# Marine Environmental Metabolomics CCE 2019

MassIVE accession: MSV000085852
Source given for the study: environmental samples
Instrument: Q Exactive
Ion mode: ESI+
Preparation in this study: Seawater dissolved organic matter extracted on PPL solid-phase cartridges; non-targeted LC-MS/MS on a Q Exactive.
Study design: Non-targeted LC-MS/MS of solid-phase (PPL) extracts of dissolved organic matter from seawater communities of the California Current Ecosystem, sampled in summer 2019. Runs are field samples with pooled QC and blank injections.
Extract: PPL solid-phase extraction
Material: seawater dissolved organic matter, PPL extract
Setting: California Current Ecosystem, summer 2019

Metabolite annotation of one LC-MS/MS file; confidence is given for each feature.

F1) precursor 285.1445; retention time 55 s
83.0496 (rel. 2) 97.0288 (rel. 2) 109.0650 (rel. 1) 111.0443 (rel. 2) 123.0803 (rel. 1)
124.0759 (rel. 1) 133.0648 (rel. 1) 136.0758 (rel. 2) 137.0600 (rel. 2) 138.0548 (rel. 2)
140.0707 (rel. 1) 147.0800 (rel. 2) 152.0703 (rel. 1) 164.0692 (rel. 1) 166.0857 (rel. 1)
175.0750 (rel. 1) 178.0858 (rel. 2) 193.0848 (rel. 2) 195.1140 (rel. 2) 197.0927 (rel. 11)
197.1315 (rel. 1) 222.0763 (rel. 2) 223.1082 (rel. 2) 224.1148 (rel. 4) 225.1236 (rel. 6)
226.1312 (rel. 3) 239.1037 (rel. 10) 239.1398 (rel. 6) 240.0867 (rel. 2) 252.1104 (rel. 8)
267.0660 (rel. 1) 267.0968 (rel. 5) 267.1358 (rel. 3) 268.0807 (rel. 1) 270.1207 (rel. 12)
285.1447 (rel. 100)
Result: Ion C13H21N2O5+, likely [M+H]+ of C13H20N2O5; structure open.
Annotated peaks: 285.1447 = C13H21N2O5+ precursor; 270.1207 = C12H18N2O5+•; 252.1104 = C12H16N2O4+•; 240.0867 = C11H14NO5+ (C2H7N lost); 239.1398 = C12H19N2O3+ (CH2O2 lost); 239.1037 = C11H15N2O4+ (C2H6O lost); 226.1312 = C11H18N2O3+•; 225.1236 = C11H17N2O3+ (C2H4O2 lost); 223.1082 = C11H15N2O3+ (C2H6O2 lost); 222.0763 = C11H12NO4+ (C2H9NO lost); 197.0927 = C9H13N2O3+ (C4H8O2 lost); 195.1140 = C10H15N2O2+ (C3H6O3 lost); 178.0858 = C10H12NO2+; 175.0750 = C11H11O2+; 166.0857 = C9H12NO2+; 152.0703 = C8H10NO2+; 147.0800 = C10H11O+; 140.0707 = C7H10NO2+; 138.0548 = C7H8NO2+; 137.0600 = C8H9O2+; 136.0758 = C8H10NO+; 133.0648 = C9H9O+; 124.0759 = C7H10NO+; 123.0803 = C8H11O+; 111.0443 = C6H7O2+; 109.0650 = C7H9O+; 97.0288 = C5H5O2+; 83.0496 = C5H7O+
Chance of each structure for C13H20N2O5 [M+H]+: 30% Palythene, CC=CNC1=C(OC)C(=NCC(=O)O)CC(O)(CO)C1; 70% not listed

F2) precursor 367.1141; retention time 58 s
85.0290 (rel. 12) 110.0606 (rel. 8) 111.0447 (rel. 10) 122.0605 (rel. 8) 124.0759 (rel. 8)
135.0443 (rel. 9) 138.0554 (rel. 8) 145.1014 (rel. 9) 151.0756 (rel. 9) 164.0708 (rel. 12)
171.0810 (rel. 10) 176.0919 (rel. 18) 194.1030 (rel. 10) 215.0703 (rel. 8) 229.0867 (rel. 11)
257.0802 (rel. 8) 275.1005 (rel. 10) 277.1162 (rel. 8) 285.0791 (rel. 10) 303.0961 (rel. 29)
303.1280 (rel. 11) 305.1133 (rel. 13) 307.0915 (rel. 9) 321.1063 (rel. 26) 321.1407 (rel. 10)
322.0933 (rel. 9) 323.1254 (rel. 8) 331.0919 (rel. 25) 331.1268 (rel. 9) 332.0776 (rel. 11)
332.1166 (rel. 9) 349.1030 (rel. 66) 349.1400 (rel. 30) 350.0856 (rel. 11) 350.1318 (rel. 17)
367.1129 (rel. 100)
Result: Ion formula C16H19N2O8+; adduct and structure open.
Annotated peaks: 367.1129 = C16H19N2O8+ precursor; 349.1030 = C16H17N2O7+ (H2O lost); 332.0776 = C16H14NO7+ (H2O + NH3 lost); 323.1254 = C15H19N2O6+ (CO2 lost); 322.0933 = C15H16NO7+ (CH3NO lost); 305.1133 = C15H17N2O5+ (CH2O3 lost); 303.0961 = C12H17NO8+•; 229.0867 = C14H13O3+; 215.0703 = C13H11O3+; 176.0919 = C7H14NO4+; 171.0810 = C12H11O+; 164.0708 = C9H10NO2+; 151.0756 = C9H11O2+; 138.0554 = C7H8NO2+; 135.0443 = C8H7O2+; 124.0759 = C7H10NO+; 122.0605 = C7H8NO+; 111.0447 = C6H7O2+; 110.0606 = C6H8NO+; 85.0290 = C4H5O2+

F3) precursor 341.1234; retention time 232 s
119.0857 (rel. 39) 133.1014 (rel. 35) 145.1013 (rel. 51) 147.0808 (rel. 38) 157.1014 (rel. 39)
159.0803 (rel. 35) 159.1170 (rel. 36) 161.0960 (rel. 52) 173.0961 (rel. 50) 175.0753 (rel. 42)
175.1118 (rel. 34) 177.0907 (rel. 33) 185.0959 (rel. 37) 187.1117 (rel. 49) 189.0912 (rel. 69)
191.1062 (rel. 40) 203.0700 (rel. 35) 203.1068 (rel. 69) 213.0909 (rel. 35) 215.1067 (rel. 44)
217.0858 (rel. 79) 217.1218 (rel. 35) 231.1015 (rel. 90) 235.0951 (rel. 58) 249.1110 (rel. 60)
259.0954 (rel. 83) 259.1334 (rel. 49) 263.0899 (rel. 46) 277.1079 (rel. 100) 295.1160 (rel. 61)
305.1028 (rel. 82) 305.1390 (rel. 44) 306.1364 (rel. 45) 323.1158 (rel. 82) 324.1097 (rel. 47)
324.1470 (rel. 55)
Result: Ion C16H21O8+, likely [M+H]+ of C16H20O8; structure open.
Annotated peaks: 305.1028 = C16H17O6+ (2 H2O lost); 277.1079 = C15H17O5+ (CH2O2 + H2O lost); 231.1015 = C14H15O3+; 217.0858 = C13H13O3+; 215.1067 = C14H15O2+; 213.0909 = C14H13O2+; 203.1068 = C13H15O2+; 203.0700 = C12H11O3+; 191.1062 = C12H15O2+; 189.0912 = C12H13O2+; 187.1117 = C13H15O+; 185.0959 = C13H13O+; 177.0907 = C11H13O2+; 175.1118 = C12H15O+; 175.0753 = C11H11O2+; 161.0960 = C11H13O+; 159.1170 = C12H15+; 159.0803 = C11H11O+; 147.0808 = C10H11O+; 119.0857 = C9H11+

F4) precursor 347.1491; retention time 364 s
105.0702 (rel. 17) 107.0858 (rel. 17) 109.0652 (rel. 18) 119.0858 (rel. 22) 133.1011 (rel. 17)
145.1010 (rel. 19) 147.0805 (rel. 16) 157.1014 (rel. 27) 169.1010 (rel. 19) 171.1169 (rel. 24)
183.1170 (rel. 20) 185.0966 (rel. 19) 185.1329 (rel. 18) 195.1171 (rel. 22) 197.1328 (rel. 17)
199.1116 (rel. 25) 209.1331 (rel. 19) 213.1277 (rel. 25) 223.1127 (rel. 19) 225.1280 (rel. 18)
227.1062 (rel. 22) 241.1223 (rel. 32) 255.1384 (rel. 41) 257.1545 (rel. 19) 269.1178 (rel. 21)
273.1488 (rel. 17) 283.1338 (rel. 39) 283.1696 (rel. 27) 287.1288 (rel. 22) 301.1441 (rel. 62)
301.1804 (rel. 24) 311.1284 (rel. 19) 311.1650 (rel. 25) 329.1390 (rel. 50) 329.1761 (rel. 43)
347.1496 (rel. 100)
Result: Ion formula C19H23O6+; adduct and structure open.
Annotated peaks: 347.1496 = C19H23O6+ precursor; 329.1390 = C19H21O5+ (H2O lost); 311.1284 = C19H19O4+ (2 H2O lost); 301.1441 = C18H21O4+ (CH2O2 lost); 287.1288 = C17H19O4+ (C2H4O2 lost); 283.1338 = C18H19O3+ (CH2O2 + H2O lost); 273.1488 = C17H21O3+ (C2H2O3 lost); 269.1178 = C17H17O3+ (C2H6O3 lost); 257.1545 = C17H21O2+ (C2H2O4 lost); 255.1384 = C17H19O2+ (C2H4O4 lost); 241.1223 = C16H17O2+; 227.1062 = C15H15O2+; 225.1280 = C16H17O+; 223.1127 = C16H15O+; 213.1277 = C15H17O+; 209.1331 = C16H17+; 199.1116 = C14H15O+; 197.1328 = C15H17+; 195.1171 = C15H15+; 185.1329 = C14H17+; 185.0966 = C13H13O+; 183.1170 = C14H15+; 171.1169 = C13H15+; 169.1010 = C13H13+; 147.0805 = C10H11O+; 119.0858 = C9H11+; 109.0652 = C7H9O+; 107.0858 = C8H11+; 105.0702 = C8H9+

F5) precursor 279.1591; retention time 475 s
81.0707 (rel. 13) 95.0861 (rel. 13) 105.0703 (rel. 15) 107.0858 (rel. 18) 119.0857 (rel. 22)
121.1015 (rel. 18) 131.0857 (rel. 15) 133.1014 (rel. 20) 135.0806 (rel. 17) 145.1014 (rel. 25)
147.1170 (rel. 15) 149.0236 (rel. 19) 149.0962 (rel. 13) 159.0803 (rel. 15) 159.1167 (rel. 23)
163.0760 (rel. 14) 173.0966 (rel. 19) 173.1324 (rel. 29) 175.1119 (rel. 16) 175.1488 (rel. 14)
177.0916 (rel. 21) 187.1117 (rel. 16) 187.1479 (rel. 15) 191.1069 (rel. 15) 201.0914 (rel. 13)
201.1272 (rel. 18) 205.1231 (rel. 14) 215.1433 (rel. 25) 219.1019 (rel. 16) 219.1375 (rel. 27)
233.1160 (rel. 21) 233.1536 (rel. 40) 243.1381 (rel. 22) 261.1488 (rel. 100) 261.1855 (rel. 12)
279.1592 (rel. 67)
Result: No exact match. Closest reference: parthenolide, C=C1C(=O)OC2C1CCC(C)=CCCC1(C)OC21 ([M+H]+ 249.1485), shifted by +30.0106 (+CH2O). Likely C16H22O4, observed as [M+H]+. The scaffold is a hypothesis.
Annotated peaks: 279.1592 = C16H23O4+ precursor; 261.1488 = C16H21O3+ (H2O lost); 243.1381 = C16H19O2+ (2 H2O lost); 233.1536 = C15H21O2+ (CH2O2 lost); 219.1019 = C13H15O3+ (C3H8O lost); 215.1433 = C15H19O+ (CH2O2 + H2O lost); 205.1231 = C13H17O2+ (C3H6O2 lost); 201.1272 = C14H17O+ (C2H6O3 lost); 201.0914 = C13H13O2+ (C3H10O2 lost); 191.1069 = C12H15O2+ (C4H8O2 lost); 187.1479 = C14H19+ (C2H4O4 lost); 187.1117 = C13H15O+ (C3H8O3 lost); 177.0916 = C11H13O2+; 175.1488 = C13H19+; 175.1119 = C12H15O+; 163.0760 = C10H11O2+; 159.1167 = C12H15+; 159.0803 = C11H11O+; 149.0962 = C10H13O+; 147.1170 = C11H15+; 135.0806 = C9H11O+; 131.0857 = C10H11+; 121.1015 = C9H13+; 119.0857 = C9H11+; 107.0858 = C8H11+; 105.0703 = C8H9+; 95.0861 = C7H11+; 81.0707 = C6H9+

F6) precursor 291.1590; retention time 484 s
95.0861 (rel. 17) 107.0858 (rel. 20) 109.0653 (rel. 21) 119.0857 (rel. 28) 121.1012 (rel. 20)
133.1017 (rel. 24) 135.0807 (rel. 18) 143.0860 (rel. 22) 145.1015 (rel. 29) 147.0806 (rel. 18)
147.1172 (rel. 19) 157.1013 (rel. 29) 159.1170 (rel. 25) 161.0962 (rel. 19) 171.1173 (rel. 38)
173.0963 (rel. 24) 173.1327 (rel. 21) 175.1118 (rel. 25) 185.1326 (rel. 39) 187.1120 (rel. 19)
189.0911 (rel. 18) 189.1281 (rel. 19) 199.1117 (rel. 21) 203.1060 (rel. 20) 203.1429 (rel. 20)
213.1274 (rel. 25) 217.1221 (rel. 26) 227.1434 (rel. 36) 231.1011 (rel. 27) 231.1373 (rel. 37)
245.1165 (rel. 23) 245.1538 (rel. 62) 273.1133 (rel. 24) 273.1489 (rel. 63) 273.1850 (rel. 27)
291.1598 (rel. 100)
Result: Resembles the [M+H-H2O]+ spectrum of artemisinin (CC1CCC2C(C)C(=O)OC3OC4(C)CCC1C32OO4, m/z 265.1434); the precursor differs by +C2H2. Ion formula C17H23O4+. Treat the relationship as a lead only.
Annotated peaks: 291.1598 = C17H23O4+ precursor; 273.1489 = C17H21O3+ (H2O lost); 245.1538 = C16H21O2+ (CH2O2 lost); 227.1434 = C16H19O+ (CH2O2 + H2O lost); 217.1221 = C14H17O2+ (C3H6O2 lost); 213.1274 = C15H17O+ (C2H6O3 lost); 203.1429 = C14H19O+ (C3H4O3 lost); 199.1117 = C14H15O+ (C3H8O3 lost); 189.1281 = C13H17O+; 189.0911 = C12H13O2+; 187.1120 = C13H15O+; 185.1326 = C14H17+; 175.1118 = C12H15O+; 173.1327 = C13H17+; 171.1173 = C13H15+; 161.0962 = C11H13O+; 159.1170 = C12H15+; 147.1172 = C11H15+; 147.0806 = C10H11O+; 143.0860 = C11H11+; 135.0807 = C9H11O+; 121.1012 = C9H13+; 119.0857 = C9H11+; 109.0653 = C7H9O+; 107.0858 = C8H11+; 95.0861 = C7H11+

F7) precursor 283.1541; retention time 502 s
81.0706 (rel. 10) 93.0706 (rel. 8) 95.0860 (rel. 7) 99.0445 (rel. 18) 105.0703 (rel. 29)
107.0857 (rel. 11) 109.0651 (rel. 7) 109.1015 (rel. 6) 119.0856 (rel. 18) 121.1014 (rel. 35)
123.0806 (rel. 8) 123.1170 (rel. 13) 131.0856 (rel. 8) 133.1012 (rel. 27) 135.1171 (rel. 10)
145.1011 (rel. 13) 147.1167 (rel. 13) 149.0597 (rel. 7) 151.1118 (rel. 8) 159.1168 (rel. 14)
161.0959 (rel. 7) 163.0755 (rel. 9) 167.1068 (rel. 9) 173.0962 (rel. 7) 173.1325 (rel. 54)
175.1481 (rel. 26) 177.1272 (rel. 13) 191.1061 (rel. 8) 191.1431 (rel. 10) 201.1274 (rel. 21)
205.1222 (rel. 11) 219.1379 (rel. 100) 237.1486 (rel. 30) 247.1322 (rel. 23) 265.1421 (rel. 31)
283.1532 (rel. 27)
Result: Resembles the [M+H]+ spectrum of Burrodin (C=C1C(=O)OC2CC(C)C3C(O)CC(=O)C3(C)CC12, m/z 265.1434); the precursor differs by +H2O. Ion formula C15H23O5+. The link is tentative.
Annotated peaks: 283.1532 = C15H23O5+ precursor; 237.1486 = C14H21O3+ (CH2O2 lost); 219.1379 = C14H19O2+ (CH2O2 + H2O lost); 205.1222 = C13H17O2+ (C2H6O3 lost); 201.1274 = C14H17O+ (CH6O4 lost); 191.1431 = C13H19O+ (C2H4O4 lost); 177.1272 = C12H17O+; 173.1325 = C13H17+; 167.1068 = C10H15O2+; 161.0959 = C11H13O+; 159.1168 = C12H15+; 151.1118 = C10H15O+; 147.1167 = C11H15+; 135.1171 = C10H15+; 131.0856 = C10H11+; 123.0806 = C8H11O+; 121.1014 = C9H13+; 119.0856 = C9H11+; 109.1015 = C8H13+; 109.0651 = C7H9O+; 107.0857 = C8H11+; 105.0703 = C8H9+; 95.0860 = C7H11+; 93.0706 = C7H9+; 81.0706 = C6H9+

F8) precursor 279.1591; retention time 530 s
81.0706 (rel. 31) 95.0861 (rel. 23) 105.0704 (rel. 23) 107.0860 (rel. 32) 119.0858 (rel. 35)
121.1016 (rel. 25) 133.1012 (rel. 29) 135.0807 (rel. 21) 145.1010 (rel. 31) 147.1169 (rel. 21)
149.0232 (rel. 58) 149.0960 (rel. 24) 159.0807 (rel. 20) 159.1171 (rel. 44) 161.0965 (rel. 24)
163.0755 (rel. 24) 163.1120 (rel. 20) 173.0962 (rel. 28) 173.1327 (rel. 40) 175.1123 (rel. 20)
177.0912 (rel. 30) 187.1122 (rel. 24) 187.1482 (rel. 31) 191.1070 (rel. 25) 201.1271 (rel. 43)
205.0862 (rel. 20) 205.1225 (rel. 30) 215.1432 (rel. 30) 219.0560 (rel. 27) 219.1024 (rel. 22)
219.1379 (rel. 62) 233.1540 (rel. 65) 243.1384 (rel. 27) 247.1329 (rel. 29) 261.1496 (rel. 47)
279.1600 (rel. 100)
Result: Level 3: related to the [M+H]+ ion of Damsin, C=C1C(=O)OC2C1CCC(C)C1CCC(=O)C12C, with +CH2O (+30.0106 Da). So [M+H]+ of C16H22O4. The link is tentative.
Annotated peaks: 279.1600 = C16H23O4+ precursor; 261.1496 = C16H21O3+ (H2O lost); 243.1384 = C16H19O2+ (2 H2O lost); 233.1540 = C15H21O2+ (CH2O2 lost); 219.1379 = C14H19O2+ (C2H4O2 lost); 219.1024 = C13H15O3+ (C3H8O lost); 215.1432 = C15H19O+ (CH2O2 + H2O lost); 205.1225 = C13H17O2+ (C3H6O2 lost); 205.0862 = C12H13O3+ (C4H10O lost); 201.1271 = C14H17O+ (C2H6O3 lost); 191.1070 = C12H15O2+ (C4H8O2 lost); 187.1482 = C14H19+ (C2H4O4 lost); 187.1122 = C13H15O+ (C3H8O3 lost); 177.0912 = C11H13O2+; 175.1123 = C12H15O+; 163.1120 = C11H15O+; 163.0755 = C10H11O2+; 161.0965 = C11H13O+; 159.1171 = C12H15+; 159.0807 = C11H11O+; 149.0960 = C10H13O+; 147.1169 = C11H15+; 135.0807 = C9H11O+; 121.1016 = C9H13+; 119.0858 = C9H11+; 107.0860 = C8H11+; 105.0704 = C8H9+; 95.0861 = C7H11+; 81.0706 = C6H9+

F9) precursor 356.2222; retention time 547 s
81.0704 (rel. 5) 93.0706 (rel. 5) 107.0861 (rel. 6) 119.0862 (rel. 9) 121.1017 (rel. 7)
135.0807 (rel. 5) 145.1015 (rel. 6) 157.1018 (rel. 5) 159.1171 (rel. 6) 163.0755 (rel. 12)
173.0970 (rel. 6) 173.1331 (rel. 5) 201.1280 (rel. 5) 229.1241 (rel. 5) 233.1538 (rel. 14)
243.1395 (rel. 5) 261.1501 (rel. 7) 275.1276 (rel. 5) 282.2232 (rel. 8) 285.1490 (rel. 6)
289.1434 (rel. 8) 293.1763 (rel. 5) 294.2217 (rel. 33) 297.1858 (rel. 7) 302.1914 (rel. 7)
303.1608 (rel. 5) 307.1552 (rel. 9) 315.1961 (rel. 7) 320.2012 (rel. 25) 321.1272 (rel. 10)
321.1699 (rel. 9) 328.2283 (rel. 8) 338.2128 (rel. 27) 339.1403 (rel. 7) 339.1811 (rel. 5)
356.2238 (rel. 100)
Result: Ion formula C22H30NO3+; adduct and structure open.
Annotated peaks: 356.2238 = C22H30NO3+ precursor; 338.2128 = C22H28NO2+ (H2O lost); 328.2283 = C21H30NO2+ (CO lost); 320.2012 = C22H26NO+ (2 H2O lost); 315.1961 = C20H27O3+ (C2H3N lost); 302.1914 = C22H24N+ (3 H2O lost); 297.1858 = C20H25O2+ (C2H5NO lost); 294.2217 = C21H28N+ (CH2O3 lost); 285.1490 = C18H21O3+ (C4H9N lost); 282.2232 = C20H28N+ (C2H2O3 lost); 261.1501 = C16H21O3+ (C6H9N lost); 243.1395 = C16H19O2+; 233.1538 = C15H21O2+; 201.1280 = C14H17O+; 173.1331 = C13H17+; 163.0755 = C10H11O2+; 159.1171 = C12H15+; 135.0807 = C9H11O+; 121.1017 = C9H13+; 119.0862 = C9H11+; 107.0861 = C8H11+; 93.0706 = C7H9+; 81.0704 = C6H9+

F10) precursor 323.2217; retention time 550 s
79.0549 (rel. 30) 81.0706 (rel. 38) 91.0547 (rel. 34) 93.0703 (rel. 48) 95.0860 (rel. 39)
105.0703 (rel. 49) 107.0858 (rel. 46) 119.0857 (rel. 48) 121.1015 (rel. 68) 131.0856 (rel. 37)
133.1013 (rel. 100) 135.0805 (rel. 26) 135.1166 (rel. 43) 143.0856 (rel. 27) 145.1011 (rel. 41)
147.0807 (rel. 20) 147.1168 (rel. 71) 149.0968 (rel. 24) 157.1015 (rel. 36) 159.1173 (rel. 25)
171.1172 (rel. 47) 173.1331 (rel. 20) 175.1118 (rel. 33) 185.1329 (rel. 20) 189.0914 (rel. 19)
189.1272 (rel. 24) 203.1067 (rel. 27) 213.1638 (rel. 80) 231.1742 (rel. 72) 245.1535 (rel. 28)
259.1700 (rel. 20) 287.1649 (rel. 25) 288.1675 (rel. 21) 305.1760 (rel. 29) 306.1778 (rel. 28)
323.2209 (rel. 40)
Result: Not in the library, but it fragments like Dehydroepiandrosterone (CC12CCC3C(CC=C4CC(O)CCC43C)C1CCC2=O) offset by +34.0055 = +H2O2. Formula C19H30O4, [M+H]+. The formula is firmer than the structure.
Annotated peaks: 323.2209 = C19H31O4+ precursor; 259.1700 = C17H23O2+ (C2H8O2 lost); 245.1535 = C16H21O2+ (C3H10O2 lost); 231.1742 = C16H23O+ (C3H8O3 lost); 213.1638 = C16H21+; 173.1331 = C13H17+; 171.1172 = C13H15+; 159.1173 = C12H15+; 147.1168 = C11H15+; 143.0856 = C11H11+; 135.1166 = C10H15+; 131.0856 = C10H11+; 121.1015 = C9H13+; 119.0857 = C9H11+; 107.0858 = C8H11+; 105.0703 = C8H9+; 95.0860 = C7H11+; 93.0703 = C7H9+; 91.0547 = C7H7+; 81.0706 = C6H9+; 79.0549 = C6H7+

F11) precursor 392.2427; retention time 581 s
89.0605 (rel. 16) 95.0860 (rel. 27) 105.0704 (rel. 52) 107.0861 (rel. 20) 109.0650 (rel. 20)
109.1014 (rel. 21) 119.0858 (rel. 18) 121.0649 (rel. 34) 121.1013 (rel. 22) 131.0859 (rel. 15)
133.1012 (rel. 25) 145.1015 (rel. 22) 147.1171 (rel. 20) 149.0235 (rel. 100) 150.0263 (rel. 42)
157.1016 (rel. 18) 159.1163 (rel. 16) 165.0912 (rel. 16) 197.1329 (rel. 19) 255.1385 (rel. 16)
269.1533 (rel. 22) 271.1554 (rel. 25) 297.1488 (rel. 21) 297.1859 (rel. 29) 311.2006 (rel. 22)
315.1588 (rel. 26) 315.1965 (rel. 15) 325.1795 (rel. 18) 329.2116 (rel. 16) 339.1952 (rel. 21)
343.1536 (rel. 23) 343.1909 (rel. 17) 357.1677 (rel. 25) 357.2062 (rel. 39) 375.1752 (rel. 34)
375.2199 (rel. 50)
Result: Ion C22H34NO5+, likely [M+NH4]+ of C22H30O5; structure open.
Annotated peaks: 357.2062 = C22H29O4+ (H2O + NH3 lost); 343.1909 = C21H27O4+ (CH7NO lost); 339.1952 = C22H27O3+ (2 H2O + NH3 lost); 329.2116 = C21H29O3+ (CH5NO2 lost); 315.1965 = C20H27O3+ (C2H7NO2 lost); 311.2006 = C21H27O2+ (CH7NO3 lost); 297.1859 = C20H25O2+ (C2H9NO3 lost); 297.1488 = C19H21O3+ (C3H13NO2 lost); 271.1554 = C14H23O5+; 197.1329 = C15H17+; 165.0912 = C10H13O2+; 159.1163 = C12H15+; 149.0235 = C8H5O3+; 147.1171 = C11H15+; 131.0859 = C10H11+; 121.1013 = C9H13+; 121.0649 = C8H9O+; 119.0858 = C9H11+; 109.1014 = C8H13+; 109.0650 = C7H9O+; 107.0861 = C8H11+; 105.0704 = C8H9+; 95.0860 = C7H11+

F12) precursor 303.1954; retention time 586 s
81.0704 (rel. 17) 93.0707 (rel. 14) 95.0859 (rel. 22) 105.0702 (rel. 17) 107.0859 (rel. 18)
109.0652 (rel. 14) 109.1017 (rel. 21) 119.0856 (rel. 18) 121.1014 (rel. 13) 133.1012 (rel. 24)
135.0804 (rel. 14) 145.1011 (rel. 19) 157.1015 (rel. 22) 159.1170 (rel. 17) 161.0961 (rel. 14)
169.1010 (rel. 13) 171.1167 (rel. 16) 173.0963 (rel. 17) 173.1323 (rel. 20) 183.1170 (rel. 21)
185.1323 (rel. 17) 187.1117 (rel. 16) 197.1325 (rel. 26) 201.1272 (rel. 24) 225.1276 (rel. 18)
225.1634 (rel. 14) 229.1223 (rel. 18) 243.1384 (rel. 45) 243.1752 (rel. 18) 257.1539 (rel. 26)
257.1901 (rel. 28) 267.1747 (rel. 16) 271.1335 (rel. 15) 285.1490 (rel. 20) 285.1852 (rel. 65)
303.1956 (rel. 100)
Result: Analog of Damsin (C=C1C(=O)OC2C1CCC(C)C1CCC(=O)C12C); mass difference +54.0470, +C4H6. Ion C19H27O3+, neutral C19H26O3. The formula is firmer than the structure.
Annotated peaks: 303.1956 = C19H27O3+ precursor; 285.1852 = C19H25O2+ (H2O lost); 267.1747 = C19H23O+ (2 H2O lost); 257.1901 = C18H25O+ (CH2O2 lost); 243.1752 = C17H23O+ (C2H4O2 lost); 243.1384 = C16H19O2+ (C3H8O lost); 229.1223 = C15H17O2+ (C4H10O lost); 225.1634 = C17H21+ (C2H6O3 lost); 225.1276 = C16H17O+ (C3H10O2 lost); 201.1272 = C14H17O+; 197.1325 = C15H17+; 187.1117 = C13H15O+; 185.1323 = C14H17+; 183.1170 = C14H15+; 173.1323 = C13H17+; 171.1167 = C13H15+; 169.1010 = C13H13+; 161.0961 = C11H13O+; 159.1170 = C12H15+; 135.0804 = C9H11O+; 121.1014 = C9H13+; 119.0856 = C9H11+; 109.0652 = C7H9O+; 107.0859 = C8H11+; 105.0702 = C8H9+; 95.0859 = C7H11+; 93.0707 = C7H9+; 81.0704 = C6H9+

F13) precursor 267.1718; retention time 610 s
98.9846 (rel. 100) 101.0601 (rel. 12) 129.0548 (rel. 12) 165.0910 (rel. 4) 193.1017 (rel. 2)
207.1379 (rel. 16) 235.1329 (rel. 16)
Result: Ion C12H28O4P+, likely [M+H]+ of C12H27O4P; structure open.
Annotated peaks: 98.9846 = H4O4P+
Chance of each structure for C12H27O4P [M+H]+: 30% Tributyl phosphate, CCCCOP(=O)(OCCCC)OCCCC; 4% Triisobutyl phosphate, CC(C)COP(=O)(OCC(C)C)OCC(C)C; 3% tritert-butyl phosphate, CC(C)(C)OP(=O)(OC(C)(C)C)OC(C)(C)C; 63% not listed

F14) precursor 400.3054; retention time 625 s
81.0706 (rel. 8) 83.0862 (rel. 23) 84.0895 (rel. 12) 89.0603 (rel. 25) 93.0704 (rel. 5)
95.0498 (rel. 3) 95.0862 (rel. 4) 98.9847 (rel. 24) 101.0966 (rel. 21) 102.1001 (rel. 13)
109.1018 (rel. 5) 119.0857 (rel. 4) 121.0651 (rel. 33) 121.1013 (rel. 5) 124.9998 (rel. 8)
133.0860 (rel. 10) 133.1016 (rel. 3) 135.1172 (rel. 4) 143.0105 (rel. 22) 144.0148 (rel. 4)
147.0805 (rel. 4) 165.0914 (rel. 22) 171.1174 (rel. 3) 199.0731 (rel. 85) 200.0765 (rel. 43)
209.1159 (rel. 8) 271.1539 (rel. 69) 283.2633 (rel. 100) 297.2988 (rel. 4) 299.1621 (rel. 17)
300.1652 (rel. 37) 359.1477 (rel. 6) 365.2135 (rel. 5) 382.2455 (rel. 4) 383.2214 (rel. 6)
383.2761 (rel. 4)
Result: Ion C22H42NO5+, likely [M+NH4]+ of C22H38O5; structure open.
Annotated peaks: 283.2633 = C18H35O2+; 271.1539 = C14H23O5+; 165.0914 = C10H13O2+; 147.0805 = C10H11O+; 135.1172 = C10H15+; 121.1013 = C9H13+; 121.0651 = C8H9O+; 109.1018 = C8H13+; 101.0966 = C6H13O+; 95.0862 = C7H11+; 93.0704 = C7H9+; 83.0862 = C6H11+; 81.0706 = C6H9+
Chance of each structure for C22H38O5 [M+NH4]+: 44% Triton X-45(n=4), CC(C)(C)CC(C)(C)c1ccc(OCCOCCOCCOCCO)cc1; 56% not listed

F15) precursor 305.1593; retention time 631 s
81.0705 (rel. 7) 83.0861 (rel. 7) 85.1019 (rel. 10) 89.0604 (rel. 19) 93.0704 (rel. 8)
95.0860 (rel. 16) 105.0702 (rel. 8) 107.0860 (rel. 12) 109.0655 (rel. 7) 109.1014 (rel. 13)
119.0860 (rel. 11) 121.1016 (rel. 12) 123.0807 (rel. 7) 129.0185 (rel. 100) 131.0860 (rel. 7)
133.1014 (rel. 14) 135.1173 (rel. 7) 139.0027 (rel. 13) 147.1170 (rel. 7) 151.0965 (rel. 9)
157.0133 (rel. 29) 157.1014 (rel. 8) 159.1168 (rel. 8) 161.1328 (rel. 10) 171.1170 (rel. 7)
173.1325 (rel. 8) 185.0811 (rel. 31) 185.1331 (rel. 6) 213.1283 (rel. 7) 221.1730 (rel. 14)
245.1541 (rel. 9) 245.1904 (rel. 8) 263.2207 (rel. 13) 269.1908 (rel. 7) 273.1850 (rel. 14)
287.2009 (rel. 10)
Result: Ion C14H25O7+, likely [M+H]+ of C14H24O7; structure open.
Annotated peaks: 185.0811 = C9H13O4+; 173.1325 = C13H17+; 171.1170 = C13H15+; 161.1328 = C12H17+; 159.1168 = C12H15+; 157.0133 = C6H5O5+; 151.0965 = C6H15O4+; 147.1170 = C11H15+; 135.1173 = C10H15+; 131.0860 = C10H11+; 129.0185 = C5H5O4+; 123.0807 = C8H11O+; 121.1016 = C9H13+; 119.0860 = C9H11+; 109.1014 = C8H13+; 109.0655 = C7H9O+; 107.0860 = C8H11+; 105.0702 = C8H9+; 95.0860 = C7H11+; 93.0704 = C7H9+; 89.0604 = C4H9O2+; 85.1019 = C6H13+; 83.0861 = C6H11+; 81.0705 = C6H9+

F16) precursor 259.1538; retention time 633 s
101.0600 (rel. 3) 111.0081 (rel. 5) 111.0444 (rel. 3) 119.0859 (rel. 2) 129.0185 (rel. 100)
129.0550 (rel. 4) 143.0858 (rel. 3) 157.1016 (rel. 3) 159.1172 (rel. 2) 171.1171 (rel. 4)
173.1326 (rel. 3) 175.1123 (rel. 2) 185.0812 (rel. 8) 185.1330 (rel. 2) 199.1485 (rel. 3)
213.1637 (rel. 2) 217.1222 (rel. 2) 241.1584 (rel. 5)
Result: Ion C13H23O5+, likely [M+H]+ of C13H22O5; structure open.
Annotated peaks: 185.0812 = C9H13O4+ (C4H10O lost); 129.0185 = C5H5O4+; 111.0081 = C5H3O3+
Chance of each structure for C13H22O5 [M+H]+: 13% dibutyl 2-acetylpropanedioate, CCCCOC(=O)C(C(C)=O)C(=O)OCCCC; 4% dibutyl 3-oxopentanedioate, CCCCOC(=O)CC(=O)CC(=O)OCCCC; 83% not listed

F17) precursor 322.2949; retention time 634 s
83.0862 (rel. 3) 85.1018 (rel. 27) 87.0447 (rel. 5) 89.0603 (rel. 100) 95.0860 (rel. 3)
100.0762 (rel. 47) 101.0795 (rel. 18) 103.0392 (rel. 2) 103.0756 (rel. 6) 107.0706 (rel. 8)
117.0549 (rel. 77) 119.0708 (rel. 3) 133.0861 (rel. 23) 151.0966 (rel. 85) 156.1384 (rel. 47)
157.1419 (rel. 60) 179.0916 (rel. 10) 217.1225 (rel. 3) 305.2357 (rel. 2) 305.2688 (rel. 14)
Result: Ion formula C17H40NO4+; adduct and structure open.
Annotated peaks: 305.2688 = C17H37O4+ (NH3 lost); 156.1384 = C9H18NO+; 151.0966 = C6H15O4+; 117.0549 = C5H9O3+; 107.0706 = C4H11O3+; 103.0756 = C5H11O2+; 87.0447 = C4H7O2+; 85.1018 = C6H13+

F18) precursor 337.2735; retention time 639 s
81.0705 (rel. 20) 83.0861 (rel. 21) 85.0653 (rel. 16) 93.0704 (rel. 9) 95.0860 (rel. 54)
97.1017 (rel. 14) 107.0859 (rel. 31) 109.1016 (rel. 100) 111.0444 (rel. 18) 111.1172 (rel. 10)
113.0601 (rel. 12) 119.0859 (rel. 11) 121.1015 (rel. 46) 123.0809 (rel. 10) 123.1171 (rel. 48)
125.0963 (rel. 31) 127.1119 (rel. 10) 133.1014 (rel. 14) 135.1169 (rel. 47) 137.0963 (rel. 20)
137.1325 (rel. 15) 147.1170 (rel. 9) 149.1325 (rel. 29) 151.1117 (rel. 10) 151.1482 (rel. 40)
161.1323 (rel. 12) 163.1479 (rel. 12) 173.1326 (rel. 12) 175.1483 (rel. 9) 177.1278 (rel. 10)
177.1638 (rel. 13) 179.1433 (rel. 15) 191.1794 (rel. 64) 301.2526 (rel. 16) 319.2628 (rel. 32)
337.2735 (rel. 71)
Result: Ion formula C21H37O3+; adduct and structure open.
Annotated peaks: 337.2735 = C21H37O3+ precursor; 301.2526 = C21H33O+ (2 H2O lost); 191.1794 = C14H23+; 179.1433 = C12H19O+; 177.1638 = C13H21+; 177.1278 = C12H17O+; 175.1483 = C13H19+; 173.1326 = C13H17+; 163.1479 = C12H19+; 161.1323 = C12H17+; 151.1482 = C11H19+; 151.1117 = C10H15O+; 149.1325 = C11H17+; 147.1170 = C11H15+; 137.1325 = C10H17+; 137.0963 = C9H13O+; 135.1169 = C10H15+; 127.1119 = C8H15O+; 125.0963 = C8H13O+; 123.1171 = C9H15+; 123.0809 = C8H11O+; 121.1015 = C9H13+; 119.0859 = C9H11+; 113.0601 = C6H9O2+; 111.1172 = C8H15+; 111.0444 = C6H7O2+; 109.1016 = C8H13+; 107.0859 = C8H11+; 97.1017 = C7H13+; 95.0860 = C7H11+; 93.0704 = C7H9+; 85.0653 = C5H9O+; 83.0861 = C6H11+; 81.0705 = C6H9+

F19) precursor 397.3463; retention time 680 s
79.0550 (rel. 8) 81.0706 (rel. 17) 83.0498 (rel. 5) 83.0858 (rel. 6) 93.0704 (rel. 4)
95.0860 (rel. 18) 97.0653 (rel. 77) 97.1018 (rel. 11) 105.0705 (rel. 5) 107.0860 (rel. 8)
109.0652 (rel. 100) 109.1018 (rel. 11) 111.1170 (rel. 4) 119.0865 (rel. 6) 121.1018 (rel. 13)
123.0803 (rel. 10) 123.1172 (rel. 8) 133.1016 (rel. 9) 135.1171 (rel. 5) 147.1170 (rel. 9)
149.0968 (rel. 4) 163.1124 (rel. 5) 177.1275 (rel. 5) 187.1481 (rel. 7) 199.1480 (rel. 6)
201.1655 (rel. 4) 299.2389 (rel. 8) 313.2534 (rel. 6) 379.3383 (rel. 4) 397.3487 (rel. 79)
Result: Ion C28H45O+, likely [M+H]+ of C28H44O; structure open. Likely class: Steroids and steroid derivatives.
Annotated peaks: 397.3487 = C28H45O+ precursor; 313.2534 = C22H33O+ (C6H12 lost); 199.1480 = C15H19+; 187.1481 = C14H19+; 177.1275 = C12H17O+; 163.1124 = C11H15O+; 149.0968 = C10H13O+; 147.1170 = C11H15+; 135.1171 = C10H15+; 123.1172 = C9H15+; 123.0803 = C8H11O+; 121.1018 = C9H13+; 119.0865 = C9H11+; 111.1170 = C8H15+; 109.1018 = C8H13+; 109.0652 = C7H9O+; 107.0860 = C8H11+; 105.0705 = C8H9+; 97.1018 = C7H13+; 97.0653 = C6H9O+; 95.0860 = C7H11+; 83.0858 = C6H11+; 83.0498 = C5H7O+; 81.0706 = C6H9+; 79.0550 = C6H7+
Chance of each structure for C28H44O [M+H]+: 30% Ergosta-4,24(28)-dien-3-one, C=C(CCC(C)C1CCC2C3CCC4=CC(=O)CCC4(C)C3CCC12C)C(C)C; 4% CCC(C=CCC1CCC2C3CCC4=CC(=O)CCC4(C)C3CCC12C)C(C)C; 66% not listed

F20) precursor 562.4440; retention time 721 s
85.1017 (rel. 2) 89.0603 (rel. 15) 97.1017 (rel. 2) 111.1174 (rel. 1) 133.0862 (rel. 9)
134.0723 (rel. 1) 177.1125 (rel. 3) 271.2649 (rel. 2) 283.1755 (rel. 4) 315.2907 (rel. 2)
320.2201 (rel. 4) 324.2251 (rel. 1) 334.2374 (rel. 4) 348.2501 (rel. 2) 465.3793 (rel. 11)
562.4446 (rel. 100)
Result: Ion C32H61NNaO5+, likely [M+Na]+ of C32H61NO5; structure open. Another ion of the same compound would help confirm this.
Annotated peaks: 562.4446 = C32H61NNaO5+ precursor; 320.2201 = C17H31NNaO3+; 315.2907 = C19H39O3+; 111.1174 = C8H15+; 97.1017 = C7H13+; 85.1017 = C6H13+
